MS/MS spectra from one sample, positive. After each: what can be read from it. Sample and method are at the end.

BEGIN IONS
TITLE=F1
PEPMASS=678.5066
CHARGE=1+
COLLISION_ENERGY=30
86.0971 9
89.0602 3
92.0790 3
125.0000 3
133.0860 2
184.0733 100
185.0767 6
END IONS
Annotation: Assigned ions: 184.0733 C5H15NO4P+, 86.0971 C5H12N+. Likely formula C36H72NO8P ([M+H]+, ion C36H73NO8P+). Class: Glycerophospholipids. (p = 0.99). Observed at 543 s.

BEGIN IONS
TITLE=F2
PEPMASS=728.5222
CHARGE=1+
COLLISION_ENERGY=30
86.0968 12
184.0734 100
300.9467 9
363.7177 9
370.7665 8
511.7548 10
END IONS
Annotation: Fragment formulas: 184.0734 C5H15NO4P+, 86.0968 C5H12N+. Lipid: PC 32:3 (C40H74NO8P, [M+H]+). Only the total of carbons and double bonds is known. Observed at 543 s.

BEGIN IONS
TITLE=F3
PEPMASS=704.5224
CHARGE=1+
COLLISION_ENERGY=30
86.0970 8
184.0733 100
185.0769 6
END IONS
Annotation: Peaks explained: 184.0733 C5H15NO4P+, 86.0970 C5H12N+. PC 30:1, C38H74NO8P, [M+H]+; phosphatidylcholine by its class-specific fragments. Sum composition; the individual chains are not resolved. Observed at 548 s.

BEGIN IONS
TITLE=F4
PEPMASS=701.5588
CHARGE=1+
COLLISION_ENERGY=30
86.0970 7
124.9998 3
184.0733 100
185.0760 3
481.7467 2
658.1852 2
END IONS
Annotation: Fragment formulas: 184.0733 C5H15NO4P+, 86.0970 C5H12N+. Level 3: SM 34:2;O2 | C39H77N2O6P | [M+H]+. Only the total of carbons and double bonds is known. Observed at 548 s.

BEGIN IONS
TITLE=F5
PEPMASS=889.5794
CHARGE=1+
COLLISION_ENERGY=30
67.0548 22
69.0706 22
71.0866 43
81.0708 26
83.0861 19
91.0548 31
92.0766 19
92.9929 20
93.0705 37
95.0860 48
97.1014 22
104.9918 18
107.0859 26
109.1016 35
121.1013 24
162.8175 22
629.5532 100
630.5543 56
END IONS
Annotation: Fragments: 629.5532 C41H73O4+, 95.0860 C7H11+, 71.0866 C5H11+. Likely formula C47H85O13P ([M+H]+, ion C47H86O13P+). Class: Glycerophospholipids. (p = 0.93). Observed at 549 s.

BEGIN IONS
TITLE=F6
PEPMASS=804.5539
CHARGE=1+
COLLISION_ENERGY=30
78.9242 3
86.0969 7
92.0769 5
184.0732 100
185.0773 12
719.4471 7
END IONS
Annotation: Peaks explained: 184.0732 C5H15NO4P+, 86.0969 C5H12N+. phosphatidylcholine; PC 38:7; C46H78NO8P; [M+H]+. Only the total of carbons and double bonds is known. Observed at 552 s.

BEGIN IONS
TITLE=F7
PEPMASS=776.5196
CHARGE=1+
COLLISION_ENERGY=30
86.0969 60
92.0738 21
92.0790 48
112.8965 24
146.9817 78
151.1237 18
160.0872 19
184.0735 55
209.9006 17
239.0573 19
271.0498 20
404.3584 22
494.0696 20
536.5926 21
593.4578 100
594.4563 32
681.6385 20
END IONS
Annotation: Fragments: 146.9817 C2H5NaO4P+, 86.0969 C5H12N+. Likely formula C42H76NO8P ([M+Na]+, ion C42H76NNaO8P+). Class: Glycerophospholipids. (p = 1.00). Observed at 553 s.

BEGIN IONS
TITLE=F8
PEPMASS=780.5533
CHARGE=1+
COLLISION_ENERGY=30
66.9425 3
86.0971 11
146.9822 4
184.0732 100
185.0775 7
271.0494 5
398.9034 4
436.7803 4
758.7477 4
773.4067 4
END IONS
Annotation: Main product ions: 184.0732 C5H15NO4P+, 86.0971 C5H12N+. Likely formula C44H78NO8P ([M+H]+, ion C44H79NO8P+). Class: Glycerophospholipids. (p = 0.97). Observed at 553 s.

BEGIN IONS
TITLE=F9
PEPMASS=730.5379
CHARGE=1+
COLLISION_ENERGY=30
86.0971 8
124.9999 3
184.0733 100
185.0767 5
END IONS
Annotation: Level 3: PC 32:2 | C40H76NO8P | [M+H]+. Only the total of carbons and double bonds is known. Observed at 555 s.

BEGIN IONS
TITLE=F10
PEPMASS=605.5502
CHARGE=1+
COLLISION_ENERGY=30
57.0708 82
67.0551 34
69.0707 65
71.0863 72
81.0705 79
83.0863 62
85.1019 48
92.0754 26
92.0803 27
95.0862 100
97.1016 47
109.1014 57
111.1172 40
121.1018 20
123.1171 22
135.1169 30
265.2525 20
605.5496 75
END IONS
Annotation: Fragment formulas: 95.0862 C7H11+, 81.0705 C6H9+, 57.0708 C4H9+. Likely formula C39H74O5 ([M+H-H2O]+, ion C39H73O4+). Class: Glycerolipids. (p = 0.93). Observed at 557 s.

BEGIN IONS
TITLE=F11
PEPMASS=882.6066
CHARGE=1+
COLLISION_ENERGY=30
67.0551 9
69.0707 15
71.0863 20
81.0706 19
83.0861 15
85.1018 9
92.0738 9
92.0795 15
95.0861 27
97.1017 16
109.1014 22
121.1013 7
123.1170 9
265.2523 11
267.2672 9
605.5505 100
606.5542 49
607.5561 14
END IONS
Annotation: Peaks explained: 109.1014 C8H13+, 97.1017 C7H13+, 95.0861 C7H11+, 83.0861 C6H11+, 81.0706 C6H9+, 71.0863 C5H11+. Fragments are those of a phosphatidylinositol. Mass fits PI 36:1, C45H85O13P, as [M+NH4]+. Sum composition; the individual chains are not resolved. Observed at 557 s.

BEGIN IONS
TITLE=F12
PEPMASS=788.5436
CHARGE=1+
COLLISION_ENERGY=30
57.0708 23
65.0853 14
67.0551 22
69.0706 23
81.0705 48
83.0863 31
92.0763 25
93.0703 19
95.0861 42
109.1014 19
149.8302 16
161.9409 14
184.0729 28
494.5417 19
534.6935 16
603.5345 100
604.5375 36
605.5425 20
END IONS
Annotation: Fragments: 95.0861 C7H11+, 83.0863 C6H11+, 81.0705 C6H9+, 69.0706 C5H9+. Level 3: PS 36:2 | C42H78NO10P | [M+H]+. Observed at 558 s.

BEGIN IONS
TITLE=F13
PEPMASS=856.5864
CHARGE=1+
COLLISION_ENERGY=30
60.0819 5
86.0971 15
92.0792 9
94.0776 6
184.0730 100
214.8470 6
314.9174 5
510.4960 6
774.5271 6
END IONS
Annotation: Fragments: 774.5271 C48H73NO5P+, 86.0971 C5H12N+. Fragments are those of a phosphatidylcholine. Mass fits PC 42:9, C50H82NO8P, as [M+H]+. Sum composition; the individual chains are not resolved. Observed at 564 s.

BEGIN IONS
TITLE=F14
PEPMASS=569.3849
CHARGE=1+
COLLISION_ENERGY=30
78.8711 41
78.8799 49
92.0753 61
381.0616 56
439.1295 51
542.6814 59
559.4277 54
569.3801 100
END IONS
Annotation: No annotation. Observed at 566 s.

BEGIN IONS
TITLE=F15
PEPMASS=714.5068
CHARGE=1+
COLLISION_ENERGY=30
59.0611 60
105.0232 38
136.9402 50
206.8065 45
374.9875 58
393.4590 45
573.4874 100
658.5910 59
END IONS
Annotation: [M+H]+ of PE 34:3, C39H72NO8P (rule-based lipid annotation). Observed at 566 s.

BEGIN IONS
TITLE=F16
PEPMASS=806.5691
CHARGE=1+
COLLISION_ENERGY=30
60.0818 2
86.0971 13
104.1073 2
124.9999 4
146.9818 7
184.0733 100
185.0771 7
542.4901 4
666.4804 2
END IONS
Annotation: [M+H]+ of PC 38:6, C46H80NO8P. (p = 0.95). Observed at 569 s.

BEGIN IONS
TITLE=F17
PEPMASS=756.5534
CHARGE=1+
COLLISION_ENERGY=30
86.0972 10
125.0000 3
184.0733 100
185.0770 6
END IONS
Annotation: Main product ions: 184.0733 C5H15NO4P+, 86.0972 C5H12N+. Fragments are those of a phosphatidylcholine. Mass fits PC 34:3, C42H78NO8P, as [M+H]+. Only the total of carbons and double bonds is known. Observed at 571 s.

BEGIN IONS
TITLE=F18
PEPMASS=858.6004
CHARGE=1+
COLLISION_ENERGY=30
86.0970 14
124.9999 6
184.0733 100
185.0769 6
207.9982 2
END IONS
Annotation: Main product ions: 184.0733 C5H15NO4P+, 124.9999 C2H6O4P+, 86.0970 C5H12N+. [M+H]+ of PC 42:8, C50H84NO8P (rule-based lipid annotation). Observed at 576 s.

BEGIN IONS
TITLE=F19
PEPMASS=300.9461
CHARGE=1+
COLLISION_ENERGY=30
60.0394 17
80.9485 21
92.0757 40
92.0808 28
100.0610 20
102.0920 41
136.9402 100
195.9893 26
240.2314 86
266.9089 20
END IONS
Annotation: Unknown. Observed at 576 s.

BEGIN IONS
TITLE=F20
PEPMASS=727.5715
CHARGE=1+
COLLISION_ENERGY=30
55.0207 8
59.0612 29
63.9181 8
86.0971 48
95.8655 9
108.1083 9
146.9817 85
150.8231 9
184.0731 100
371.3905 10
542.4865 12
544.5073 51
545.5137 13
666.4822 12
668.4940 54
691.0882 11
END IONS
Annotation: Ion formula C39H81N2NaO6P+; adduct and structure open. Class: Sphingolipids. This ion alone may not settle the call. (p = 0.98). Observed at 578 s.

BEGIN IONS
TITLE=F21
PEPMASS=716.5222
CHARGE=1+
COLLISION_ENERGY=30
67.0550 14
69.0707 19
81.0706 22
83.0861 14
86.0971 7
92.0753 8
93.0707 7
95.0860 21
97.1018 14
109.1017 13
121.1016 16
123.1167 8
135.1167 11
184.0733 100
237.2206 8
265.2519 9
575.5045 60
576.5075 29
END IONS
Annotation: Main product ions: 575.5045 C37H67O4+, 184.0733 C5H15NO4P+, 95.0860 C7H11+, 81.0706 C6H9+. Ion formula C39H75NO8P+; adduct and structure open. Class: Glycerophospholipids. (p = 1.00). Observed at 581 s.

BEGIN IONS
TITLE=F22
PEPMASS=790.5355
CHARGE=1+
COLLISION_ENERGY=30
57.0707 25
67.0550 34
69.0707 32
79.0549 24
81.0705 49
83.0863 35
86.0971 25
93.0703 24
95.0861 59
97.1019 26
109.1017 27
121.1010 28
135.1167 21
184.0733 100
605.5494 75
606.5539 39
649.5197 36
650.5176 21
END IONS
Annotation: Assigned ions: 184.0733 C5H15NO4P+, 95.0861 C7H11+. Ion formula C45H77NO8P+; adduct and structure open. Class: Glycerophospholipids. (p = 1.00). Observed at 581 s.

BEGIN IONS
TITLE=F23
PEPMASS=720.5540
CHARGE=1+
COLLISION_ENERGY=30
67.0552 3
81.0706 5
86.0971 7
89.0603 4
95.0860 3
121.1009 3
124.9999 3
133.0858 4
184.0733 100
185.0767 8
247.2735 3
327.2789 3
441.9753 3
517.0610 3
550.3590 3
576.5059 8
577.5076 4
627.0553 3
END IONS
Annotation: phosphatidylcholine; PC 31:0; C39H78NO8P; [M+H]+. Observed at 582 s.

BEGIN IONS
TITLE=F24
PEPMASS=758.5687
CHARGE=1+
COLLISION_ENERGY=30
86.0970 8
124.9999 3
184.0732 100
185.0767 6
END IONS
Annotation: Peaks explained: 184.0732 C5H15NO4P+, 86.0970 C5H12N+. Fragments are those of a phosphatidylcholine. Mass fits PC 34:2, C42H80NO8P, as [M+H]+. Observed at 582 s.

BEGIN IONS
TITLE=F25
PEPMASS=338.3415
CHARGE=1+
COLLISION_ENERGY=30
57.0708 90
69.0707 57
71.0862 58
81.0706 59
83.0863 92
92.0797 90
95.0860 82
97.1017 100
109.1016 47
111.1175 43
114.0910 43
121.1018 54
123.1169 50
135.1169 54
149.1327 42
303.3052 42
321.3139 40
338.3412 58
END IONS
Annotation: Fragment formulas: 97.1017 C7H13+, 83.0863 C6H11+, 57.0708 C4H9+. Ion formula C22H44NO+; adduct and structure open. (p = 1.00). Observed at 583 s.

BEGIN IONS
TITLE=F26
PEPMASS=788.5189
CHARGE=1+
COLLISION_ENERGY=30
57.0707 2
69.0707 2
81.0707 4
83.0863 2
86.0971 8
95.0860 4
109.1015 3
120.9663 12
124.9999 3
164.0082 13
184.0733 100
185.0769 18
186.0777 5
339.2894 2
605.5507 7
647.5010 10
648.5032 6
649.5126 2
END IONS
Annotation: Ion formula C43H76NNaO8P+; adduct and structure open. Class: Glycerophospholipids. This ion alone may not settle the call. (p = 0.98). Observed at 584 s.

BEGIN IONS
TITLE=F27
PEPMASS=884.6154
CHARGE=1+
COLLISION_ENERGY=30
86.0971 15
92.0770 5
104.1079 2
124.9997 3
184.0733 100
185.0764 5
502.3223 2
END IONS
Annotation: Assigned ions: 184.0733 C5H15NO4P+, 86.0971 C5H12N+. Level 3: PC 44:9 | C52H86NO8P | [M+H]+. Only the total of carbons and double bonds is known. Observed at 585 s.

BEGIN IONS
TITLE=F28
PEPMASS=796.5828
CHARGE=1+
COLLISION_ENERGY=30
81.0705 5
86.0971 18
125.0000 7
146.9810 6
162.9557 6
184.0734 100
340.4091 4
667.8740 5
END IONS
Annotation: Ion formula probably C45H83NO8P+. Observed at 585 s.

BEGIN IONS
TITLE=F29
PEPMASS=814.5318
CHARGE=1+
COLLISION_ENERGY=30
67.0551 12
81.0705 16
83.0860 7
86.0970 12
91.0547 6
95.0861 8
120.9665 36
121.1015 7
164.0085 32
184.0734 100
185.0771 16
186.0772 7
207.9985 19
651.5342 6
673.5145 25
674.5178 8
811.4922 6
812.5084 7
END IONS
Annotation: Assigned ions: 207.9985 C3H8NNaO6P+, 164.0085 C2H8NNaO4P+, 95.0861 C7H11+, 86.0970 C5H12N+, 81.0705 C6H9+, 67.0551 C5H7+. Ion formula C45H78NNaO8P+; adduct and structure open. Class: Glycerophospholipids. (p = 0.93). Observed at 586 s.

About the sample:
Organism or sample type: Homo sapiens
Instrument: Thermo Q Exactive Orbitrap
Strain: mobilized peripheral blood CD34+ cells
Material: cultured cells
Run details: chromatography: Reversed phase; ACQUITY UPLC HSS T3 (150 x 2.1mm,1.8um); group: mPB-CD34+
Project: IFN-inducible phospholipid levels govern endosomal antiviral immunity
